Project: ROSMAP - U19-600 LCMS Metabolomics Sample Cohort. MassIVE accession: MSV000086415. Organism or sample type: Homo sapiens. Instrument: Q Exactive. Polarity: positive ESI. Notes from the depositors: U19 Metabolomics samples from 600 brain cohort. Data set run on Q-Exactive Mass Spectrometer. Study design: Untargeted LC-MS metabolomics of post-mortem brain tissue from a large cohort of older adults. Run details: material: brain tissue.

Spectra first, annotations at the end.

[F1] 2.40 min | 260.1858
1) 95.086 : 91 (C7H11+)
2) 99.045 : 50 (C5H7O2+)
3) 111.081 : 58 (C7H11O+)
4) 114.092 : 100
5) 119.086 : 52 (C9H11+)
6) 123.081 : 81 (C8H11O+)
7) 179.107 : 93 (C11H15O2+)
8) 225.112 : 53
9) 227.128 : 77
10) 243.123 : 57
[F2] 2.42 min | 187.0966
1) 79.055 : 15 (C6H7+)
2) 81.071 : 29 (C6H9+)
3) 95.086 : 44 (C7H11+)
4) 105.070 : 13 (C8H9+)
5) 123.081 : 100 (C8H11O+)
6) 124.084 : 9
7) 141.091 : 17 (C8H13O2+)
8) 151.075 : 19 (C9H11O2+)
9) 169.086 : 7 (C9H13O3+)
10) 187.097 : 7 (precursor)
[F3] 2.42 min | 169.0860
1) 67.055 : 12 (C5H7+)
2) 79.055 : 31 (C6H7+)
3) 81.071 : 46 (C6H9+)
4) 95.086 : 100 (C7H11+)
5) 96.089 : 8
6) 105.070 : 21 (C8H9+)
7) 109.065 : 10 (C7H9O+)
8) 123.081 : 94 (C8H11O+)
9) 124.084 : 9
10) 151.075 : 20 (C9H11O2+)

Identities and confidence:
F1 (260.1858): Composition C13H26NO4+; not identified further.
F2 (187.0966): Composition C9H15O4+; not identified further. Estimated probability 1.00.
F3 (169.0860): Composition C9H13O3+; not identified further. Estimated probability 1.00.
